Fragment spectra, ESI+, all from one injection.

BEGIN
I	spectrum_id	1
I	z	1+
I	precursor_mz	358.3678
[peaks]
57.0699 ... 10% = C4H9+
70.0652 ... 14%
71.0856 ... 4% = C5H11+
88.0757 ... 19%
102.0913 ... 4%
106.0863 ... 9%
340.3575 ... 5% = C22H46NO+ (loss of H2O)
358.3680 ... 100% = C22H48NO2+ precursor
END
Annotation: Composition C22H48NO2+; not identified further. Estimated probability 1.00.

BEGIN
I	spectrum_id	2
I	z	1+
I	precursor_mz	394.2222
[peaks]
135.0804 ... 24% = C9H11O+
209.1173 ... 100% = C12H17O3+ from *C(C)(C)c1ccc(OCC(O)CO)cc1
377.1956 ... 14% = C21H29O6+ (loss of NH3)
394.2229 ... 19% = C21H32NO6+ precursor
END
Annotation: [M+NH4]+ of C21H28O6: Bisphenol A bis(2,3-dihydroxypropyl) ether, CC(C)(c1ccc(OCC(O)CO)cc1)c1ccc(OCC(O)CO)cc1. Likely class: Benzene and substituted derivatives. Estimated probability 0.93.
Ranked candidates for C21H28O6 [M+NH4]+: Bisphenol A bis(2,3-dihydroxypropyl) ether, CC(C)(c1ccc(OCC(O)CO)cc1)c1ccc(OCC(O)CO)cc1: 0.93; none of these: 0.07

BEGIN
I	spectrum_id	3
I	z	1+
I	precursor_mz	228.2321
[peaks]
55.0542 ... 6% = C4H7+ (loss of C10H23NO)
57.0699 ... 4% = C4H9+ (loss of C10H21NO)
62.0601 ... 13% = C2H8NO+ (loss of C12H22)
69.0699 ... 50% = C5H9+ (loss of C9H21NO)
83.0855 ... 8% = C6H11+ (loss of C8H19NO)
88.0756 ... 3% = C4H10NO+ (loss of C10H20)
97.1011 ... 5% = C7H13+ (loss of C7H17NO)
111.1168 ... 6% = C8H15+ (loss of C6H15NO)
228.2323 ... 100% = C14H30NO+ precursor
END
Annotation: Composition C14H30NO+; not identified further. Estimated probability 1.00.

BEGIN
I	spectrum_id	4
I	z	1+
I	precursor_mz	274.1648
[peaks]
113.0598 ... 44% = C6H9O2+ (loss of C7H15NO3)
193.1223 ... 36% = C12H17O2+ (loss of CH7NO3)
239.1279 ... 82% = C13H19O4+ (loss of H2O + NH3)
257.1384 ... 100% = C13H21O5+ (loss of NH3)
274.1656 ... 75% = C13H24NO5+ precursor
END
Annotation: Composition C13H24NO5+; not identified further. Estimated probability 0.99.

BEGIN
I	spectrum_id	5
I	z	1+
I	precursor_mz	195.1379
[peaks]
67.0543 ... 15% = C5H7+ (loss of C7H12O2)
69.0699 ... 10% = C5H9+ (loss of C7H10O2)
85.0648 ... 15% = C5H9O+ (loss of C7H10O)
93.0699 ... 31% = C7H9+ (loss of C5H10O2)
107.0855 ... 19% = C8H11+ (loss of C4H8O2)
109.1011 ... 22% = C8H13+ (loss of C4H6O2)
111.0804 ... 13% = C7H11O+ (loss of C5H8O)
119.0855 ... 22% = C9H11+ (loss of C3H8O2)
121.1012 ... 83% = C9H13+ (loss of C3H6O2)
135.1170 ... 9% = C10H15+ (loss of C2H4O2)
137.0962 ... 100% = C9H13O+ (loss of C3H6O)
149.1326 ... 16% = C11H17+ (loss of CH2O2)
177.1275 ... 27% = C12H17O+ (loss of H2O)
195.1381 ... 53% = C12H19O2+ precursor
END
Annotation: Composition C12H19O2+; not identified further. Estimated probability 1.00.

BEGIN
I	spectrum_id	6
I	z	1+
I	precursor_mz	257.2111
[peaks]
57.0336 ... 7% = C3H5O+
57.0699 ... 20% = C4H9+
71.0855 ... 10% = C5H11+ (loss of C10H18O3)
85.1012 ... 6% = C6H13+ (loss of C9H16O3)
95.0855 ... 8% = C7H11+ (loss of C8H18O3)
257.2114 ... 100% = C15H29O3+ precursor
END
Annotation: Composition C15H29O3+; not identified further. Estimated probability 1.00.

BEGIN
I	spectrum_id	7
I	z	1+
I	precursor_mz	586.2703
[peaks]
99.0440 ... 100% = C5H7O2+
117.0182 ... 5% = C4H5O4+
347.1698 ... 6% = C16H27O8+
365.1440 ... 4%
569.2440 ... 5% = C24H41O15+ (loss of NH3)
586.2701 ... 41% = C24H44NO15+ precursor
END
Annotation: Best ion formula, uncertain: C24H44NO15+. Estimated probability 0.51.

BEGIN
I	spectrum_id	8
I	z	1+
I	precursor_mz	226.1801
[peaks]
55.0543 ... 40% = C4H7+ (loss of C9H17NO2)
57.0699 ... 19% = C4H9+ (loss of C9H15NO2)
67.0543 ... 15% = C5H7+ (loss of C8H17NO2)
69.0699 ... 28% = C5H9+ (loss of C8H15NO2)
71.0855 ... 8% = C5H11+ (loss of C8H13NO2)
79.0542 ... 12% = C6H7+ (loss of C7H17NO2)
81.0699 ... 29% = C6H9+ (loss of C7H15NO2)
83.0855 ... 36% = C6H11+ (loss of C7H13NO2)
93.0699 ... 14% = C7H9+ (loss of C6H15NO2)
95.0855 ... 23% = C7H11+ (loss of C6H13NO2)
97.0649 ... 9% = C6H9O+ (loss of C7H15NO)
97.1011 ... 17% = C7H13+ (loss of C6H11NO2)
100.0756 ... 6% = C5H10NO+ (loss of C8H14O)
107.0856 ... 16% = C8H11+ (loss of C5H13NO2)
111.0803 ... 7% = C7H11O+ (loss of C6H13NO)
121.1011 ... 12% = C9H13+ (loss of C4H11NO2)
163.1481 ... 18% = C12H19+ (loss of CH5NO2)
180.1747 ... 34% = C12H22N+ (loss of CH2O2)
181.1588 ... 8% = C12H21O+ (loss of CH3NO)
198.1852 ... 11%
208.1695 ... 11%
226.1802 ... 100% = C13H24NO2+ precursor
END
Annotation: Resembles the [M+H-H2O]+ spectrum of FA 13:1;O2 (m/z 227.1642); the precursor differs by +HN -O. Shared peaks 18, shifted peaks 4. That gives C13H24NO2+. Probably O replaced by NH (such as acid to amide); the site is not known. The link is tentative. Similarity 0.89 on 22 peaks.

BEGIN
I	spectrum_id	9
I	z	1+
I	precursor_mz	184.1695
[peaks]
45.0335 ... 34% = C2H5O+ (loss of C9H17N)
72.0444 ... 35% = C3H6NO+ (loss of C8H16)
102.0913 ... 22% = C5H12NO+ (loss of C6H10)
128.1070 ... 100% = C7H14NO+ (loss of C4H8)
END
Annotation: Composition C11H22NO+; not identified further. Estimated probability 0.99.

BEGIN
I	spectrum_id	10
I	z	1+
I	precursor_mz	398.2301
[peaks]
57.0700 ... 4%
62.0601 ... 24% = C2H8NO+
216.0625 ... 3%
226.2165 ... 5% = C14H28NO+ (loss of C3H9O6P)
257.2112 ... 100% = C15H29O3+ (loss of C2H8NO4P)
337.1772 ... 9% = C15H30O6P+ (loss of C2H7NO)
380.2195 ... 34% = C17H35NO6P+ (loss of H2O)
398.2300 ... 64% = C17H37NO7P+ precursor
END
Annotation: lysophosphatidylethanolamine; LPE 12:0; C17H36NO7P; [M+H]+.

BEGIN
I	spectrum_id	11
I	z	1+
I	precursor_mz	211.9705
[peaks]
53.0386 ... 4% = C4H5+ (loss of C4H2BrNO)
77.0385 ... 3% = C6H5+ (loss of C2H2BrNO)
78.0464 ... 4% = C6H6+•
95.0491 ... 4% = C6H7O+ (loss of C2BrN)
104.0494 ... 35% = C7H6N+ (loss of CHBrO)
105.0573 ... 21% = C7H7N+•
122.0600 ... 6%
145.0762 ... 2%
156.9647 ... 4% = C6H6Br+ (loss of C2HNO)
183.9756 ... 35% = C7H7BrN+ (loss of CO)
211.9706 ... 100% = C8H7BrNO+ precursor
END
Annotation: Composition C8H7BrNO+; not identified further. Estimated probability 0.99.

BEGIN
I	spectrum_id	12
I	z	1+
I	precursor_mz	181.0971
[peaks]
70.0651 ... 13% = C4H8N+ (loss of C5H5NO2)
84.0444 ... 6% = C4H6NO+ (loss of C5H7NO)
125.0710 ... 33% = C6H9N2O+ (loss of C3H4O)
153.1022 ... 6% = C8H13N2O+ (loss of CO)
181.0973 ... 100% = C9H13N2O2+ precursor
END
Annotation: Composition C9H13N2O2+; not identified further. Estimated probability 1.00.

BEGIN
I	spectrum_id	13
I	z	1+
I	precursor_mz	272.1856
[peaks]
58.0652 ... 100% = C3H8N+
81.0699 ... 17% = C6H9+ (loss of C8H17NO4)
84.0808 ... 7% = C5H10N+ (loss of C9H16O4)
115.0391 ... 8% = C5H7O3+ (loss of C9H19NO)
123.1170 ... 16% = C9H15+ (loss of C5H11NO4)
272.1857 ... 67% = C14H26NO4+ precursor
END
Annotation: Ion C14H26NO4+, likely [M+H]+ of C14H25NO4; structure open. Estimated probability 0.98.
Ranked candidates for C14H25NO4 [M+H]+: COC(=O)CCC(=O)OC1CC(C)(C)NC(C)(C)C1: 0.25; CC1(C)CC(OC(=O)CCCC(=O)O)CC(C)(C)N1: 0.23; CC(CC(=O)OC1CC(C)(C)NC(C)(C)C1)C(=O)O: 0.04; none of these: 0.48

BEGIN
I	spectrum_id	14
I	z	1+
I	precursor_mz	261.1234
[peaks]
70.0651 ... 91% = C4H8N+ pyrrolinium (proline/pyrrolidine immonium)
91.0543 ... 8%
98.0600 ... 39% = C5H8NO+ (loss of C9H9NO2)
107.0491 ... 63% = C7H7O+ hydroxybenzyl
113.0709 ... 11% = C5H9N2O+ (loss of C9H8O2)
119.0491 ... 10% = C8H7O+ (loss of C6H10N2O2)
136.0757 ... 99% = C8H10NO+ tyrosine immonium
147.0438 ... 6% = C9H7O2+ (loss of C5H10N2O)
154.0736 ... 13% = C7H10N2O2+•
155.0815 ... 17% = C7H11N2O2+ from *C1N=C(O)C2CCCN2C1=O
188.1068 ... 3% = C12H14NO+ (loss of C2H3NO2)
197.1279 ... 5%
233.1282 ... 7% = C13H17N2O2+ (loss of CO)
261.1234 ... 100% = C14H17N2O3+ precursor
END
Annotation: [M+H]+, C14H16N2O3, O=C1C(Cc2ccc(O)cc2)N=C(O)C2CCCN12, cyclo(tyrosyl-prolyl) [level 2]. (Organic acids and derivatives / Carboxylic acids and derivatives). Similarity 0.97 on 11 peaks.

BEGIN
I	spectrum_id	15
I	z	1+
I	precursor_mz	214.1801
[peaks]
81.0699 ... 41% = C6H9+ (loss of C6H15NO2)
95.0855 ... 95% = C7H11+ (loss of C5H13NO2)
161.1326 ... 59% = C12H17+ (loss of 2 H2O + NH3)
179.1431 ... 52% = C12H19O+ (loss of H2O + NH3)
197.1537 ... 38% = C12H21O2+ (loss of NH3)
214.1803 ... 100% = C12H24NO2+ precursor
END
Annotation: Composition C12H24NO2+; not identified further. Estimated probability 1.00.

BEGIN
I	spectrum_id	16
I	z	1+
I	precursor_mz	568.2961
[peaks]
99.0441 ... 100% = C5H7O2+
347.1700 ... 5% = C16H27O8+
568.2961 ... 45% = C25H46NO13+ precursor
END
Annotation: Ion C25H46NO13+, likely [M+NH4]+ of C25H42O13; structure open. Estimated probability 0.86.

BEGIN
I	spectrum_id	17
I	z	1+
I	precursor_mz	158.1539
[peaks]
46.0287 ... 26% = CH4NO+ (loss of C8H16)
57.0699 ... 27% = C4H9+ (loss of C5H11NO)
102.0913 ... 31% = C5H12NO+ (loss of C4H8)
158.1539 ... 100% = C9H20NO+ precursor
END
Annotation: Ion C9H20NO+, likely [M+H]+ of C9H19NO; structure open. Estimated probability 0.99.

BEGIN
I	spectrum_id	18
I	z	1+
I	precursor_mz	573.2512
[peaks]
343.1364 ... 3% = C14H24NaO8+
501.2312 ... 1% = C22H38NaO11+ (loss of C3H4O2)
573.2517 ... 100% = C25H42NaO13+ precursor
END
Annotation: Ion C25H42NaO13+, likely [M+Na]+ of C25H42O13; structure open. Estimated probability 0.92.

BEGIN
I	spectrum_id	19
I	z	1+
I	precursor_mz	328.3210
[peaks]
60.0444 ... 34% = C2H6NO+
95.0855 ... 5% = C7H11+
310.3103 ... 49% = C20H40NO+ (loss of H2O)
328.3210 ... 100% = C20H42NO2+ precursor
END
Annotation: Composition C20H42NO2+; not identified further. Estimated probability 1.00.

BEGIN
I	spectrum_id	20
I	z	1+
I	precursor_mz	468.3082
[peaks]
57.0699 ... 5% = C4H9+
60.0808 ... 18% = C3H10N+
71.0730 ... 3%
71.0855 ... 3%
86.0964 ... 61% = C5H12N+
104.1070 ... 99% = C5H14NO+
124.9998 ... 32% = C2H6O4P+
184.0734 ... 100% = C5H15NO4P+
450.2980 ... 11% = C22H45NO6P+ (loss of H2O)
468.3084 ... 63% = C22H47NO7P+ precursor
END
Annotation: Fragments are those of a lysophosphatidylcholine. Mass fits LPC 14:0, C22H46NO7P, as [M+H]+.

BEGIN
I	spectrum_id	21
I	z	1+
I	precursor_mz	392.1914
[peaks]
55.0178 ... 5% = C3H3O+
99.0440 ... 100% = C5H7O2+
171.0653 ... 6% = C8H11O4+
375.1652 ... 4%
392.1912 ... 15% = C17H30NO9+ precursor
END
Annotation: Ion C17H30NO9+, likely [M+NH4]+ of C17H26O9; structure open. Likely class: Carboxylic acids and derivatives. Estimated probability 0.95.
Ranked candidates for C17H26O9 [M+NH4]+: C=CC(=O)OCCOCCOCCOCCOC(=O)CCOC(=O)C=C (in silico): 0.17; none of these: 0.83

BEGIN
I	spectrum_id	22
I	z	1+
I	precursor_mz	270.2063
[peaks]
69.0699 ... 28% = C5H9+
84.0808 ... 36% = C5H10N+ (loss of C10H18O3)
86.0965 ... 100% = C5H12N+ (loss of C10H16O3)
112.0757 ... 38% = C6H10NO+ (loss of C9H18O2)
224.2009 ... 14% = C14H26NO+ (loss of CH2O2)
252.1960 ... 83% = C15H26NO2+ (loss of H2O)
270.2065 ... 29% = C15H28NO3+ precursor
END
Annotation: Ion C15H28NO3+, likely [M+H]+ of C15H27NO3; structure open. Estimated probability 0.99.
Ranked candidates for C15H27NO3 [M+H]+: 10-oxo-10-piperidin-1-yldecanoic acid, O=C(O)CCCCCCCCC(=O)N1CCCCC1 (in silico): 0.21; none of these: 0.79

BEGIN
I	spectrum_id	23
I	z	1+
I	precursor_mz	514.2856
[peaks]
89.0596 ... 3%
99.0441 ... 100% = C5H7O2+
249.1333 ... 9% = C11H21O6+
347.1701 ... 7%
497.2590 ... 20% = C22H41O12+ (loss of NH3)
514.2853 ... 31% = C22H44NO12+ precursor
END
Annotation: Ion C22H44NO12+, likely [M+NH4]+ of C22H40O12; structure open. Estimated probability 0.95.
Ranked candidates for C22H40O12 [M+NH4]+: C=CC(=O)OCCOCCOCCOCCOCCOCCOCCOCCOCCC(=O)O: 0.06; O=C1CCOCCOCCOCCOCCOC(=O)CCOCCOCCOCCOCCO1 (in silico): 0.05; none of these: 0.89

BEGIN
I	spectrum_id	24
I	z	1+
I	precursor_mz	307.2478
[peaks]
59.0492 ... 100% = C3H7O+
115.1118 ... 18% = C7H15O+ (loss of C9H20O4)
173.1536 ... 19% = C10H21O2+ (loss of C6H14O3)
307.2495 ... 18% = C16H35O5+ precursor
END
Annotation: Ion C16H35O5+, likely [M+H]+ of C16H34O5; structure open. Likely class: Organooxygen compounds. Estimated probability 0.99.
Ranked candidates for C16H34O5 [M+H]+: CCCCOCC(C)OCC(C)OCC(C)OCC(C)O: 0.30; 3-[3-[3-(3-butoxypropoxy)propoxy]propoxy]propan-1-ol, CCCCOCCCOCCCOCCCOCCCO: 0.24; 2-[2-[2-(2-butoxypropoxy)propoxy]propoxy]propan-1-ol, CCCCOC(C)COC(C)COC(C)COC(C)CO: 0.05; none of these: 0.41

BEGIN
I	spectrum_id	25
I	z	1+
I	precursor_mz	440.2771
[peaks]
57.0699 ... 5% = C4H9+
60.0808 ... 15% = C3H10N+
86.0965 ... 51% = C5H12N+
104.1070 ... 100% = C5H14NO+
124.9999 ... 26% = C2H6O4P+
184.0734 ... 100% = C5H15NO4P+
422.2668 ... 13% = C20H41NO6P+ (loss of H2O)
440.2771 ... 65% = C20H43NO7P+ precursor
END
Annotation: Fragments are those of a lysophosphatidylcholine. Mass fits LPC 12:0, C20H42NO7P, as [M+H]+. The spectrum gives chain length, not branching or attachment site.
